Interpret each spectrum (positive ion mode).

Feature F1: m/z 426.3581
426.3582, 100.0 precursor; 367.2862, 15.1 C22H39O4+ loss of C3H9N; 297.2079, 4.0 C17H29O4+; 269.1701, 4.8; 266.2570, 3.1; 265.2527, 7.3 C18H33O+; 227.1252, 2.5; 177.1616, 2.4; 145.1063, 3.6; 144.1018, 14.2 C7H14NO2+; 135.1170, 2.7 C10H15+; 121.1001, 4.7 C9H13+; 109.1016, 2.4 C8H13+; 85.0291, 56.1 C4H5O2+
Annotation?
Level 3: CAR 18:1 | C25H47NO4 | [M+H]+. Double-bond position and branching are not determined. Retention time: 452 s.

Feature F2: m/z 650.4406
650.4449, 12.7 precursor; 461.3674, 14.5; 392.2942, 12.1 C20H43NO4P+; 307.3010, 6.1 C21H39O+; 294.3171, 10.1 C20H40N+; 212.0993, 8.2; 211.0967, 72.5 C11H15O4+; 185.0712, 5.2; 184.0734, 100.0 C5H15NO4P+; 137.0592, 29.6 C8H9O2+
Identity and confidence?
Likely formula C33H64NO9P ([M+H]+, ion C33H65NO9P+). Class: Glycerophospholipids. Confidence 0.92. Retention time: 484 s.

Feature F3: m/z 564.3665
425.3701, 6.2; 423.3486, 6.2 C26H47O4+; 393.2971, 7.4; 392.2942, 25.9 C20H43NO4P+; 312.3260, 3.4; 310.3123, 3.8; 307.3015, 15.8 C21H39O+; 294.3141, 26.8 C20H40N+; 253.0503, 4.3; 184.0736, 5.8 C5H15NO4P+; 174.0840, 10.6; 173.0810, 100.0 C8H13O4+; 155.0103, 11.8 C3H8O5P+; 135.1195, 4.2; 129.0527, 11.3; 124.0752, 3.9; 99.0443, 18.7 C5H7O2+
Identity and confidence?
Composition C28H55NO8P+; not identified further. Class: Glycerophospholipids. Confidence 0.94. Retention time: 490 s.

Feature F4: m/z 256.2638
256.2635, 100.0 precursor; 200.2013, 1.7; 158.1519, 0.9; 144.1387, 1.7 C8H18NO+; 130.1231, 2.3 C7H16NO+; 116.1067, 4.0 C6H14NO+; 102.0915, 10.8 C5H12NO+; 97.0639, 0.8; 88.0764, 8.4 C4H10NO+; 83.0852, 1.3 C6H11+; 74.0605, 0.8 C3H8NO+; 71.0884, 1.3
Which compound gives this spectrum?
Level 3: C16H33NO | [M+H]+ | Palmitamide or isomer | CCCCCCCCCCCCCCCC(N)=O The spectrum does not place double bonds or branches. Compound class: Fatty Acyls. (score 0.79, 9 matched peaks). Retention time: 499 s.

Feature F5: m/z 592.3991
452.3880, 4.5 C24H55NO4P+; 451.3776, 5.7 C28H51O4+; 393.2982, 2.9; 392.2921, 23.4 C20H43NO4P+; 308.3097, 3.8; 307.2997, 9.8 C21H39O+; 306.1108, 4.1; 295.3136, 3.4; 294.3173, 13.1 C20H40N+; 281.0760, 2.8; 202.1162, 12.1; 201.1124, 100.0 C10H17O4+; 184.0739, 20.1 C5H15NO4P+; 170.1178, 3.5; 155.0105, 11.9 C3H8O5P+; 145.0864, 2.9; 135.1146, 4.6; 127.0771, 21.0; 109.0635, 2.9; 97.0621, 2.7; 93.0699, 2.8; 81.0708, 13.3 C6H9+
What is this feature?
Composition C30H59NO8P+; not identified further. Class: Glycerophospholipids. Confidence 0.93. Retention time: 504 s.

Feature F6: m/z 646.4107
507.3989, 8.0; 506.3957, 33.7; 505.3898, 100.0 C31H53O5+; 464.3432, 4.8; 395.3171, 20.8 C24H43O4+; 342.3121, 8.5; 341.3035, 32.2 C21H41O3+; 310.3064, 5.3; 267.2664, 6.5 C18H35O+; 240.1307, 5.0; 239.1295, 14.5; 184.0743, 33.4; 183.1018, 8.8 C10H15O3+; 166.0933, 6.6; 165.0910, 28.4 C10H13O2+; 129.0566, 5.7; 123.0812, 16.8 C8H11O+; 119.0841, 5.7; 85.0283, 6.9 C4H5O2+
What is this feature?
Composition C33H61NO9P+; not identified further. Class: Glycerophospholipids. Confidence 0.93. Retention time: 506 s.

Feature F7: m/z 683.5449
495.3998, 2.1; 355.2705, 3.3; 354.2716, 21.5; 353.2677, 100.0; 350.7615, 2.0; 350.2580, 5.2; 184.0740, 13.3 C9H12O4+•
Identity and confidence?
Composition C38H76NaO8+; not identified further. Confidence 0.99. Retention time: 508 s.

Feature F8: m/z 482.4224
482.4217, 100.0 precursor; 480.5584, 3.6; 423.3447, 7.7 C26H47O4+ loss of C3H9N; 341.3036, 3.5 C21H41O3+; 321.3102, 3.9; 297.2072, 4.3 C17H29O4+; 269.1728, 3.7 C15H25O4+; 144.1025, 11.0 C7H14NO2+; 97.1009, 3.7 C7H13+; 85.1010, 3.3 C6H13+; 85.0293, 69.9 C4H5O2+; 83.0887, 4.0
Identity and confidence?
Fragments are those of a acylcarnitine. Mass fits CAR 22:1, C29H55NO4, as [M+H]+. The chain is known only by its carbons and double bonds. Retention time: 526 s.

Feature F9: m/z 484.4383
484.4371, 100.0 precursor; 426.3662, 7.7; 425.3652, 15.6 C26H49O4+ loss of C3H9N; 184.0711, 4.8; 144.1033, 9.9; 85.0291, 22.1 C4H5O2+
Best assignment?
Level 3: CAR 22:0 | C29H57NO4 | [M+H]+. Retention time: 562 s.

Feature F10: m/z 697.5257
697.5305, 46.6 precursor; 640.4531, 4.6; 639.4545, 52.3; 638.4539, 100.0 C34H66NNaO6P+ loss of C3H9N; 516.4738, 4.2; 515.4630, 27.6; 514.4608, 78.9; 492.4785, 5.0 C32H62NO2+; 474.4689, 5.2 C32H60NO+; 388.2924, 5.9; 387.2971, 6.9; 279.2317, 6.7 C18H31O2+; 184.0750, 26.0 C12H10NO+; 146.9823, 16.0 C2H5NaO4P+; 86.0980, 6.6
What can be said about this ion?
Likely formula C37H75N2O6P ([M+Na]+, ion C37H75N2NaO6P+). Class: Sphingolipids. Confidence 0.97. Retention time: 591 s.

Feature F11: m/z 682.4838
679.4709, 3.9; 542.4639, 8.0; 541.4647, 9.1 C36H61O3+; 396.2544, 3.9; 363.2801, 5.4; 362.2803, 29.7; 361.2750, 100.0 C23H37O3+; 322.2156, 26.1; 237.2225, 16.5 C16H29O+; 224.2387, 12.1 C15H30N+; 203.1813, 16.2; 184.0752, 13.9 C12H10NO+; 171.1181, 4.5; 135.1160, 4.6 C10H15+; 133.1025, 5.6; 131.0861, 5.0 C10H11+; 129.0575, 5.7; 121.1004, 4.6 C9H13+; 119.0847, 9.4 C9H11+; 107.0843, 4.5; 95.0871, 5.2; 93.0728, 4.2
Best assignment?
Composition C38H69NO7P+; not identified further. Class: Glycerophospholipids. Confidence 0.99. Retention time: 601 s.

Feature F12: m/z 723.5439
723.5443, 55.8 precursor; 721.5321, 7.5; 721.4755, 3.4; 720.5351, 7.6; 666.4772, 7.1; 665.4728, 43.0; 664.4697, 81.1 C36H68NNaO6P+ loss of C3H9N; 602.5930, 5.0; 542.4844, 5.2; 541.4819, 34.7; 540.4772, 100.0; 540.3981, 3.3; 362.2465, 3.0; 361.2724, 5.9; 359.2547, 2.9; 335.2174, 4.1; 185.0741, 9.3; 184.0736, 96.2; 146.9812, 16.8; 86.0988, 3.8
What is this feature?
Composition C39H77N2NaO6P+; not identified further. Class: Sphingolipids. Confidence 0.99. Retention time: 602 s.

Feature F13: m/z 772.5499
502.2942, 3.5; 362.2782, 10.5; 361.2755, 36.7 C23H37O3+; 185.0784, 4.8; 184.0736, 100.0 C5H15NO4P+
Annotation?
[M+H]+ of PC 34:3;O, C42H78NO9P. Confidence 0.90. Retention time: 614 s.

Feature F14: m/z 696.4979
556.4827, 4.8; 555.4789, 10.1 C37H63O3+; 520.5106, 9.4 C34H66NO2+; 362.2778, 24.3; 361.2751, 100.0 C23H37O3+; 337.2305, 4.8; 336.2299, 22.2; 330.2767, 5.2; 282.2806, 6.3 C18H36NO+; 269.2278, 6.5 C20H29+; 264.2694, 41.4 C18H34N+; 252.2687, 5.0 C17H34N+; 251.2366, 17.6 C17H31O+; 238.2536, 12.3 C16H32N+; 203.1791, 13.4 C15H23+; 184.0741, 70.5 C5H15NO4P+; 135.1176, 5.4 C10H15+; 133.1016, 8.9 C10H13+; 129.0557, 5.3; 121.1015, 6.8 C9H13+; 119.0856, 6.1 C9H11+; 95.0863, 6.4 C7H11+
Which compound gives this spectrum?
Composition C39H71NO7P+; not identified further. Class: Glycerophospholipids. Confidence 0.96. Retention time: 625 s.

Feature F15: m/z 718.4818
718.4814, 44.1 precursor; 677.4384, 6.1; 676.4462, 22.0 C39H65O7P+•; 675.4386, 67.2 C39H64O7P+ loss of C2H5N; 664.4671, 10.9 C38H67NO6P+ loss of C3H2O; 578.4506, 9.2; 577.4598, 27.1; 555.4714, 6.3; 540.4740, 6.8; 463.2238, 14.5 C25H36O6P+; 389.2082, 6.2; 387.2899, 6.4 C25H39O3+; 339.2870, 12.6 C21H39O3+; 308.3003, 6.5; 282.2807, 26.9 C18H36NO+; 251.2355, 12.3 C17H31O+; 233.2268, 5.7 C17H29+; 185.0789, 7.7; 184.0734, 100.0 C5H15NO4P+; 164.0076, 25.9; 146.0011, 5.5 C4H5NO3P+; 120.9680, 22.1 C2H2O4P+
Best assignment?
The ion is best explained as C41H69NO7P+. Retention time: 626 s.

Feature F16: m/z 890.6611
887.5426, 3.2; 874.6605, 2.9; 873.6531, 7.9; 872.6488, 13.6 C48H90NO12+ loss of H2O; 550.5528, 6.3; 549.5471, 32.1; 548.5424, 70.4 C36H70NO2+; 532.5511, 4.4; 531.5329, 5.9; 530.5342, 13.6; 518.5339, 6.2; 284.2960, 2.2; 283.2807, 4.4; 282.2810, 15.5; 266.2790, 2.7; 265.2731, 24.0; 264.2689, 100.0 C18H34N+; 253.2702, 2.2; 252.2708, 9.5; 184.0697, 2.5
Which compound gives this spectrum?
Likely formula C48H91NO13 ([M+H]+, ion C48H92NO13+). Class: Sphingolipids. Confidence 0.99. Retention time: 642 s.

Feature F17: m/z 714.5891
712.4353, 3.1; 711.4296, 6.1; 697.5851, 4.7; 696.5784, 10.0 C41H78NO7+ loss of H2O; 574.4907, 2.5; 573.4905, 5.1; 535.5292, 7.2; 534.5245, 18.7 C35H68NO2+; 518.5350, 2.1; 517.5192, 2.7; 516.5172, 8.4 C35H66NO+; 504.5137, 2.5; 282.2800, 16.0 C18H36NO+; 279.2913, 2.4; 278.2843, 10.2 C19H36N+; 270.2799, 2.4; 266.2802, 2.3; 265.2734, 21.0; 264.2693, 100.0 C18H34N+; 252.2693, 8.9 C17H34N+; 250.2536, 10.2 C17H32N+; 184.0728, 2.0
What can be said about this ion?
Lipid: HexCer 18:1;O2/17:0 (C41H79NO8, [M+H]+). Double-bond positions are not determined. Retention time: 645 s.

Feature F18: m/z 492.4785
381.7966, 2.0; 336.7992, 4.4; 282.2783, 9.4 C18H36NO+; 265.2713, 6.4; 264.2687, 36.8 C18H34N+; 255.2536, 3.4; 254.2505, 13.8; 252.2717, 7.9; 250.2531, 4.1 C17H32N+; 238.2471, 2.1; 237.2395, 15.5; 236.2384, 100.0 C16H30N+; 224.2361, 14.5 C15H30N+; 184.0687, 2.5
Best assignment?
Fragments are those of a ceramide. Mass fits Cer 32:1;O2, C32H63NO3, as [M+H-H2O]+. Retention time: 647 s.

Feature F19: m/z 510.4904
508.5830, 9.9; 492.4782, 3.8; 282.2798, 6.5 C18H36NO+; 265.2719, 7.2; 264.2693, 40.6 C18H34N+; 255.2525, 3.2; 254.2484, 15.8 C16H32NO+; 252.2707, 4.4; 250.2548, 3.2; 237.2411, 18.1; 236.2378, 100.0 C16H30N+; 224.2366, 10.5 C15H30N+
What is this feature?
[M+H]+ of Cer 32:1;O2, C32H63NO3 (rule-based lipid annotation). Sum composition; the individual chains are not resolved. Retention time: 648 s.

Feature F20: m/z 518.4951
518.4893, 2.9 precursor; 281.2678, 4.1; 280.2644, 17.1 C18H34NO+; 264.2616, 3.3; 263.2567, 23.1; 262.2534, 100.0 C18H32N+; 251.2581, 3.0; 250.2536, 12.6 C17H32N+
Annotation?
Composition C34H64NO2+; not identified further. Class: Sphingolipids. Confidence 1.00. Retention time: 652 s.

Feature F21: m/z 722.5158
582.4958, 8.1; 581.4940, 12.1 C39H65O3+; 436.2886, 5.3; 387.2954, 4.6; 364.2580, 5.9; 363.2553, 6.3; 362.2787, 31.4; 362.2484, 23.8 C25H32NO+; 361.2744, 100.0 C23H37O3+; 359.2584, 14.1 C23H35O3+; 277.2508, 7.2 C19H33O+; 269.2278, 4.9 C20H29+; 264.2674, 13.0 C18H34N+; 203.1822, 9.6; 187.1487, 4.1 C14H19+; 184.0747, 30.6 C12H10NO+; 147.1177, 9.1 C11H15+; 133.1027, 5.3; 131.0835, 4.6; 121.1003, 6.8 C9H13+; 119.0844, 4.1 C9H11+; 95.0861, 4.4 C7H11+
What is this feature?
Composition C41H73NO7P+; not identified further. Class: Glycerophospholipids. Confidence 0.99. Retention time: 660 s.

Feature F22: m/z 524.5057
522.5993, 3.6; 506.4958, 3.8; 269.2671, 2.9; 268.2643, 17.3 C17H34NO+; 265.2727, 2.2; 264.2696, 10.5 C18H34N+; 252.2642, 2.4; 251.2573, 20.9; 250.2538, 100.0 C17H32N+; 239.2563, 2.5; 238.2538, 10.1 C16H32N+
What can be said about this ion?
Likely formula C33H65NO3 ([M+H]+, ion C33H66NO3+). Class: Sphingolipids. Confidence 1.00. Retention time: 664 s.

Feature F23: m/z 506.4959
506.4938, 2.8 precursor; 269.2652, 3.0; 268.2643, 15.8 C17H34NO+; 264.2704, 6.2; 252.2661, 2.4; 251.2576, 23.9; 250.2533, 100.0 C17H32N+; 238.2541, 15.6 C16H32N+
Annotation?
Likely formula C33H65NO3 ([M+H-H2O]+, ion C33H64NO2+). Class: Sphingolipids. Confidence 1.00. Retention time: 665 s.

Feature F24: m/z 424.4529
424.4525, 100.0 precursor; 284.2976, 1.3; 257.2684, 0.9; 256.2637, 5.1 C16H34NO+; 242.2887, 0.6; 228.2325, 3.2 C14H30NO+; 201.2054, 1.3; 200.2007, 11.3 C12H26NO+; 172.1696, 1.2 C10H22NO+; 116.1058, 0.9 C6H14NO+; 115.9631, 0.5; 102.0950, 0.6
What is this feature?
Likely formula C28H57NO ([M+H]+, ion C28H58NO+). Class: Fatty Acyls. Confidence 0.98. Retention time: 686 s.
Structure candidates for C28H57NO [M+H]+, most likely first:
N-hexadecyldodecanamide, CCCCCCCCCCCCCCCCNC(=O)CCCCCCCCCCC 0.46
N-dodecylhexadecanamide, CCCCCCCCCCCCCCCC(=O)NCCCCCCCCCCCC 0.14
N-octadecyldecanamide, CCCCCCCCCCCCCCCCCCNC(=O)CCCCCCCCC 0.07
N-octylicosanamide, CCCCCCCCCCCCCCCCCCCC(=O)NCCCCCCCC 0.04
N-tetradecyltetradecanamide, CCCCCCCCCCCCCCNC(=O)CCCCCCCCCCCCC 0.03
not listed 0.26

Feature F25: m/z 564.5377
561.3251, 4.0; 546.5234, 5.9 C36H68NO2+ loss of H2O; 282.2788, 2.7; 281.2657, 3.2; 280.2643, 17.3 C18H34NO+; 265.2693, 2.0; 264.2679, 11.5 C18H34N+; 263.2563, 23.5; 262.2536, 100.0 C18H32N+; 251.2582, 2.6; 250.2526, 10.8 C17H32N+
Which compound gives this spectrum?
Likely formula C36H69NO3 ([M+H]+, ion C36H70NO3+). Class: Sphingolipids. Confidence 0.99. Retention time: 688 s.

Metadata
Source given for the study: food metagenome
Instrument: maXis
Sample: extract: ethanol-water (19:1); material: Spleen_beef; method: C18 reverse phase UHPLC, ESI positive, Bruker maXis impact HD; setting: solid material, frozen
Title: GFOP - Food - Beverage - Data set 1
Keywords: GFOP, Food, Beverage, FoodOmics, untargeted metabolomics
